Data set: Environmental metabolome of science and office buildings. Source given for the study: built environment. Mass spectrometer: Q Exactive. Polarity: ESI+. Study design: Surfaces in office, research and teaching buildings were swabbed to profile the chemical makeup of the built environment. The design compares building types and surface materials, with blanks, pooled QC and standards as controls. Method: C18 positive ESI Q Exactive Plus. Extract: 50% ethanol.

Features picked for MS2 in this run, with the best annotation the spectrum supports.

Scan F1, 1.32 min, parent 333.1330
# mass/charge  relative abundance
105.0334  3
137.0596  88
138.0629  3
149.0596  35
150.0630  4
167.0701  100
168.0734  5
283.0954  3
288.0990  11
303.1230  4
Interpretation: Composition C18H21O6+; not identified further. Estimated probability 1.00.
Assigned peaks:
- 137.0596 C8H9O2+
- 149.0596 C9H9O2+
- 167.0701 C9H11O3+
- 288.0990 C16H16O5+•

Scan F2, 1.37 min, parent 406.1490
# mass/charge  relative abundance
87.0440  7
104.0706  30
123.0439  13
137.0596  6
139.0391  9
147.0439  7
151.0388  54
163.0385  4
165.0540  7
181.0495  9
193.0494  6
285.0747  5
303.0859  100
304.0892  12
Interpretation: Ion C20H24NO8+, likely [M+H]+ of C20H23NO8; structure open. Estimated probability 0.95.
Structure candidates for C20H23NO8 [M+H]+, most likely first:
- O=C(O)CCCNCc1c(O)cc(O)c2c1OC(c1ccc(O)c(O)c1)C(O)C2 (in silico): 20%
- none of these: 80%
Assigned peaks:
- 87.0440 C4H7O2+
- 104.0706 C4H10NO2+
- 123.0439 C7H7O2+
- 137.0596 C8H9O2+
- 139.0391 C7H7O3+
- 147.0439 C9H7O2+
- 151.0388 C8H7O3+
- 163.0385 C9H7O3+
- 165.0540 C9H9O3+
- 181.0495 C9H9O4+
- 193.0494 C10H9O4+
- 285.0747 C16H13O5+
- 303.0859 C16H15O6+

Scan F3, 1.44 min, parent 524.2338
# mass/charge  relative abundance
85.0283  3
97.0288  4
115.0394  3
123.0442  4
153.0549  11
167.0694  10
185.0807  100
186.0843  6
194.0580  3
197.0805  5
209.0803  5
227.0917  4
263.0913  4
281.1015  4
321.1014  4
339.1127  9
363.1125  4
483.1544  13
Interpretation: Ion C22H38NO13+, likely [M+NH4]+ of C22H34O13; structure open. Estimated probability 0.97.
Assigned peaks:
- 123.0442 C7H7O2+
- 153.0549 C8H9O3+
- 167.0694 C9H11O3+
- 185.0807 C9H13O4+
- 197.0805 C10H13O4+
- 209.0803 C11H13O4+
- 263.0913 C14H15O5+
- 281.1015 C14H17O6+
- 321.1014 C9H21O12+

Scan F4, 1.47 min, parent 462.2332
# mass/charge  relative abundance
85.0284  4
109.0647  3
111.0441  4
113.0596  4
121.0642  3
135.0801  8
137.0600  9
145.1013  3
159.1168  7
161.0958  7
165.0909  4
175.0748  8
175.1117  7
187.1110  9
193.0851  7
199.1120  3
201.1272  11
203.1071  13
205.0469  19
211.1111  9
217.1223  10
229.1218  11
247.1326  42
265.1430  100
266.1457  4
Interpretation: Ion C21H36NO10+, likely [M+NH4]+ of C21H32O10; structure open. Estimated probability 0.97.
Structure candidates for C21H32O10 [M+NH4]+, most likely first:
- dihydrophaseic acid 4-O-glucoside, CC(C=CC1(O)C2(C)COC1(C)CC(OC1OC(CO)C(O)C(O)C1O)C2)=CC(=O)O: 27%
- CC1C2(OC3OC(CO)C(O)C(O)C3O)CC34CC(=O)OC3(CC(O)C4C)C1(C)CO2: 5%
- none of these: 68%
Assigned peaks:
- 85.0284 C4H5O2+
- 135.0801 C9H11O+
- 137.0600 C8H9O2+
- 159.1168 C12H15+
- 161.0958 C11H13O+
- 175.0748 C11H11O2+
- 175.1117 C12H15O+
- 187.1110 C13H15O+
- 193.0851 C11H13O3+
- 201.1272 C14H17O+
- 203.1071 C13H15O2+
- 211.1111 C15H15O+
- 217.1223 C14H17O2+
- 229.1218 C15H17O2+
- 247.1326 C15H19O3+
- 265.1430 C15H21O4+

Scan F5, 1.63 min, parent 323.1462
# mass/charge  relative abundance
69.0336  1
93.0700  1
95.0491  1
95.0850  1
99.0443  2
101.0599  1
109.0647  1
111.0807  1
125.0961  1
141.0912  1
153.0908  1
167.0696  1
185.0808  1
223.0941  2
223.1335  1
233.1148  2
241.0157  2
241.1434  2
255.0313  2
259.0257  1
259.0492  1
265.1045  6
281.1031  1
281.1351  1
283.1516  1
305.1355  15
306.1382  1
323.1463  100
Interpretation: Ion C15H24NaO6+, likely [M+Na]+ of C15H24O6; structure open. Estimated probability 0.92.
Assigned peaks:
- 95.0850 C7H11+
- 99.0443 C5H7O2+
- 109.0647 C7H9O+
- 153.0908 C9H13O2+
- 185.0808 C9H13O4+
- 223.0941 C10H16NaO4+
- 223.1335 C13H19O3+
- 233.1148 C12H18NaO3+ (loss of C3H6O3)
- 241.1434 C13H21O4+ (loss of C2H3NaO2)
- 265.1045 C12H18NaO5+ (loss of C3H6O)
- 281.1351 C13H22NaO5+ (loss of C2H2O)
- 305.1355 C15H22NaO5+ (loss of H2O)
- 323.1463 precursor
